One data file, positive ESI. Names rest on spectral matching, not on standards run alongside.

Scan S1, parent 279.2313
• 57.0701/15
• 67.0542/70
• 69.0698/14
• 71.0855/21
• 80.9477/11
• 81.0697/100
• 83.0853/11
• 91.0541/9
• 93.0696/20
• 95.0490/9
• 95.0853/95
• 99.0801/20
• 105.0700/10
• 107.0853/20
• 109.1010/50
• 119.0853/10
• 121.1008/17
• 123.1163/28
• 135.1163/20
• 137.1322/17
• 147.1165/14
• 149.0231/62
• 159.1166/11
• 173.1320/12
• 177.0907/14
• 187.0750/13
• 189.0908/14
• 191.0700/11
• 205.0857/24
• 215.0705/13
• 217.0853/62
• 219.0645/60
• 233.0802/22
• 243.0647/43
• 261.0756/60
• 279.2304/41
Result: Composition C18H31O2+; not identified further. (p = 1.00). It comes off at 6.5 min.
Annotated peaks: 57.0701 C4H9+; 67.0542 C5H7+; 69.0698 C5H9+; 71.0855 C5H11+; 81.0697 C6H9+; 83.0853 C6H11+; 91.0541 C7H7+; 93.0696 C7H9+; 95.0490 C6H7O+; 95.0853 C7H11+; 99.0801 C6H11O+; 105.0700 C8H9+; 107.0853 C8H11+; 109.1010 C8H13+; 119.0853 C9H11+; 121.1008 C9H13+; 123.1163 C9H15+; 135.1163 C10H15+; 137.1322 C10H17+; 147.1165 C11H15+; 279.2304 C18H31O2+ (precursor)

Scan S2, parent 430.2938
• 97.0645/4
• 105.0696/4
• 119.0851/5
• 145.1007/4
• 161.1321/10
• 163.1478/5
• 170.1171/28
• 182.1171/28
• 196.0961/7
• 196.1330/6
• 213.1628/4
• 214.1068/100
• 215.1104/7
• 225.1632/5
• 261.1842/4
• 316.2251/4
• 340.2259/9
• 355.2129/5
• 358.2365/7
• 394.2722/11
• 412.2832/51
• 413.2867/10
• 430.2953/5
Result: C26H39NO4, [M+H]+, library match (level 2). SMILES CCC(C)c1c(O)c(C(=O)C2C3C(C)CC(C)CC3C=CC2C2(C)OC2C)c(O)n1C. It comes off at 6.5 min.
Annotated peaks: 97.0645 C6H9O+; 105.0696 C8H9+; 119.0851 C9H11+; 145.1007 C11H13+; 161.1321 C12H17+; 163.1478 C12H19+; 170.1171 C9H16NO2+ (*c1c(O)c(C(C)CC)n(C)c1O); 182.1171 C10H16NO2+; 196.0961 C10H14NO3+ (*C(=O)c1c(O)c(C(C)CC)n(C)c1O); 196.1330 C11H18NO2+; 213.1628 C16H21+; 214.1068 C10H16NO4+; 225.1632 C17H21+; 261.1842 C17H25O2+ (*C(=O)C1C2C(C)CC(C)CC2C=CC1C1(C)OC1C); 316.2251 C20H30NO2+; 340.2259 C22H30NO2+ (C4H10O2 lost); 358.2365 C22H32NO3+ (*C1C=CC2CC(C)CC(C)C2C1C(=O)c1c(O)c(C(C)CC)n(C)c1O); 394.2722 C26H36NO2+ (2 H2O lost); 412.2832 C26H38NO3+ (H2O lost); 430.2953 C26H40NO4+ (precursor)

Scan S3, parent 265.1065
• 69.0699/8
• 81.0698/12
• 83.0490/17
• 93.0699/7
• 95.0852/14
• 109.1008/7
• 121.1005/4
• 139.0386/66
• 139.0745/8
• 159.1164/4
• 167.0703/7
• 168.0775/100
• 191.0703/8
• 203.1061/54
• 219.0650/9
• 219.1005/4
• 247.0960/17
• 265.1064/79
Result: Composition C14H17O5+; not identified further. (p = 1.00). It comes off at 6.5 min.
Annotated peaks: 69.0699 C5H9+; 81.0698 C6H9+; 83.0490 C5H7O+; 93.0699 C7H9+; 95.0852 C7H11+; 109.1008 C8H13+; 121.1005 C9H13+; 139.0386 C7H7O3+; 139.0745 C8H11O2+; 159.1164 C12H15+; 167.0703 C9H11O3+ (C5H6O2 lost); 168.0775 C9H12O3+•; 191.0703 C11H11O3+ (C3H6O2 lost); 203.1061 C13H15O2+ (CH2O3 lost); 219.0650 C12H11O4+ (C2H6O lost); 219.1005 C13H15O3+ (CH2O2 lost); 247.0960 C14H15O4+ (H2O lost); 265.1064 C14H17O5+ (precursor)

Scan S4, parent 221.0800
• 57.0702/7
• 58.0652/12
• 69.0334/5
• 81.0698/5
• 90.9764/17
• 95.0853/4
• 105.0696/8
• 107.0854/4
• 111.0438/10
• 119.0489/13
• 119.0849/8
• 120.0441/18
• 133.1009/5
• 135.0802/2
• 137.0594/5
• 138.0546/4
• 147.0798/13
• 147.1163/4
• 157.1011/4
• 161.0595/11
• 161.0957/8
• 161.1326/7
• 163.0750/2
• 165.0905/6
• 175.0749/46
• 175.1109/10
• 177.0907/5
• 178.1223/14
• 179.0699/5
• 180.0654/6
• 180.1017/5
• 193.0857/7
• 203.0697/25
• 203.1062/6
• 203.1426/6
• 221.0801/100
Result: Composition C12H13O4+; not identified further. (p = 0.97). It comes off at 6.5 min.
Annotated peaks: 57.0702 C4H9+; 69.0334 C4H5O+; 81.0698 C6H9+; 105.0696 C8H9+; 107.0854 C8H11+; 111.0438 C6H7O2+; 119.0489 C8H7O+; 119.0849 C9H11+; 133.1009 C10H13+ (C2O4 lost); 135.0802 C9H11O+ (C3H2O3 lost); 137.0594 C8H9O2+ (C4H4O2 lost); 147.0798 C10H11O+ (C2H2O3 lost); 161.0595 C10H9O2+ (C2H4O2 lost); 163.0750 C10H11O2+ (C2H2O2 lost); 165.0905 C10H13O2+ (C2O2 lost); 175.0749 C11H11O2+ (CH2O2 lost); 177.0907 C11H13O2+ (CO2 lost); 179.0699 C10H11O3+ (C2H2O lost); 193.0857 C11H13O3+ (CO lost); 203.0697 C12H11O3+ (H2O lost); 221.0801 C12H13O4+ (precursor)

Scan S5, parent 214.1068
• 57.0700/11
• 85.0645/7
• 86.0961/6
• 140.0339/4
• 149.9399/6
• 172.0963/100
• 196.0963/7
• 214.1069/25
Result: Composition C10H16NO4+; not identified further. (p = 1.00). It comes off at 6.5 min.
Annotated peaks: 57.0700 C4H9+; 85.0645 C5H9O+; 86.0961 C5H12N+; 140.0339 C6H6NO3+ (C4H10O lost); 172.0963 C8H14NO3+ (C2H2O lost); 196.0963 C10H14NO3+ (H2O lost); 214.1069 C10H16NO4+ (precursor)

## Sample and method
Instrument: Q Exactive
Study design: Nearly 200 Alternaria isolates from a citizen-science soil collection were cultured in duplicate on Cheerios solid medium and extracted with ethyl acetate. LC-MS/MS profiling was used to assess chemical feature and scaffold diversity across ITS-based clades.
Run type: medium control
Material: fungal culture extract
Time: 3 weeks
Extract: ethyl acetate
Method: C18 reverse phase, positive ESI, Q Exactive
Title: Chemical and Genetic Fungal Diversity
Tags: LCMS, ALTERNARIA
MassIVE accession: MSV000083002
